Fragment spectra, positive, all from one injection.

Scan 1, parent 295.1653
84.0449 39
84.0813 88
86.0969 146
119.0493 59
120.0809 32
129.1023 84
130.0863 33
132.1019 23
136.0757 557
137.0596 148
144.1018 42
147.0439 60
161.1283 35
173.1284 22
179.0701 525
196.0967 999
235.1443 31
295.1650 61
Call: Ion C15H23N2O4+, likely [M+H]+ of C15H22N2O4; structure open. Elutes at 187 s.
Assigned peaks: 84.0813 = C5H10N+; 86.0969 = C5H12N+; 119.0493 = C8H7O+; 136.0757 = C8H10NO+; 137.0596 = C8H9O2+; 144.1018 = C7H14NO2+; 147.0439 = C9H7O2+; 179.0701 = C10H11O3+; 196.0967 = C10H14NO3+; 295.1650 = precursor
Possible structures for C15H22N2O4 [M+H]+ (probability): COC(=O)C(Cc1ccc(O)cc1)NC(=O)C(N)C(C)C (18%); other (82%)

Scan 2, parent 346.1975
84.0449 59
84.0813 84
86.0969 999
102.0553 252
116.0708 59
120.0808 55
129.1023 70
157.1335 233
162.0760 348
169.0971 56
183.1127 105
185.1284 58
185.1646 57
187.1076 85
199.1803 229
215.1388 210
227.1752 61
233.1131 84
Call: Ion C15H28N3O6+, likely [M+H]+ of C15H27N3O6; structure open. Elutes at 188 s.
Assigned peaks: 84.0449 = C4H6NO+; 84.0813 = C5H10N+; 86.0969 = C5H12N+; 102.0553 = C4H8NO2+; 116.0708 = C5H10NO2+; 157.1335 = C8H17N2O+; 162.0760 = C6H12NO4+; 169.0971 = C8H13N2O2+; 183.1127 = C9H15N2O2+; 185.1284 = C9H17N2O2+; 185.1646 = C10H21N2O+; 187.1076 = C8H15N2O3+; 199.1803 = C11H23N2O+; 215.1388 = C10H19N2O3+; 227.1752 = C12H23N2O2+; 233.1131 = C9H17N2O5+

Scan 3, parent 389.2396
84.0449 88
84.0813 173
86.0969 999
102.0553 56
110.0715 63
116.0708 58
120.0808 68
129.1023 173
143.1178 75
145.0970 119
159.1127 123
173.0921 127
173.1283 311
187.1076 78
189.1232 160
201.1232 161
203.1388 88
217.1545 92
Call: Ion C17H33N4O6+, likely [M+H]+ of C17H32N4O6; structure open. Elutes at 188 s.
Assigned peaks: 84.0449 = C4H6NO+; 84.0813 = C5H10N+; 86.0969 = C5H12N+; 102.0553 = C4H8NO2+; 110.0715 = C5H8N3+; 116.0708 = C5H10NO2+; 143.1178 = C7H15N2O+; 145.0970 = C6H13N2O2+; 159.1127 = C7H15N2O2+; 173.0921 = C7H13N2O3+; 173.1283 = C8H17N2O2+; 187.1076 = C8H15N2O3+; 189.1232 = C8H17N2O3+; 201.1232 = C9H17N2O3+; 203.1388 = C9H19N2O3+; 217.1545 = C10H21N2O3+

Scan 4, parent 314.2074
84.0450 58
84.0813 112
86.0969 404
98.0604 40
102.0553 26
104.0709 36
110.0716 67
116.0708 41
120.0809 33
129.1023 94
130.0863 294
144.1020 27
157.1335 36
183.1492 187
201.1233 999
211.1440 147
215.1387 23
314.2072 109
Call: Ion C15H28N3O4+, likely [M+H]+ of C15H27N3O4; structure open. Elutes at 188 s.
Assigned peaks: 84.0450 = C4H6NO+; 84.0813 = C5H10N+; 86.0969 = C5H12N+; 110.0716 = C5H8N3+; 116.0708 = C5H10NO2+; 130.0863 = C6H12NO2+; 183.1492 = C10H19N2O+; 201.1233 = C9H17N2O3+; 211.1440 = C11H19N2O2+; 314.2072 = precursor

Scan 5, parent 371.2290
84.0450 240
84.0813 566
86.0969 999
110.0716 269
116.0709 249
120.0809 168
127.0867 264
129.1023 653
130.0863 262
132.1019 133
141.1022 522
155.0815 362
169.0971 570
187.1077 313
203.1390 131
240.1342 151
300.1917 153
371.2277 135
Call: Best ion formula, uncertain: C17H31N4O5+. Elutes at 189 s.
Assigned peaks: 84.0450 = C4H6NO+; 84.0813 = C5H10N+; 86.0969 = C5H12N+; 110.0716 = C5H8N3+; 116.0709 = C5H10NO2+; 127.0867 = C6H11N2O+; 130.0863 = C6H12NO2+; 132.1019 = C6H14NO2+; 141.1022 = C7H13N2O+; 155.0815 = C7H11N2O2+; 169.0971 = C8H13N2O2+; 187.1077 = C8H15N2O3+; 203.1390 = C9H19N2O3+; 240.1342 = C11H18N3O3+; 300.1917 = C14H26N3O4+; 371.2277 = precursor

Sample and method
Species named by the depositors: Lingulodinium
MS platform: Q Exactive
Preparation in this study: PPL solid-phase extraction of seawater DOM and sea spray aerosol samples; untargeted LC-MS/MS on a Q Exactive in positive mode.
Setting: coastal pier, red tide bloom
Method: positive mode
Material: seawater dissolved organic matter (PPL extracted)
Study: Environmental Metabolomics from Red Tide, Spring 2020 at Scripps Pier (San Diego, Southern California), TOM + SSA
Keywords: DOM, TOM, Environmental Metabolomics, Sea Spray Aerosols, Red Tide, Dinoflagelate
Repository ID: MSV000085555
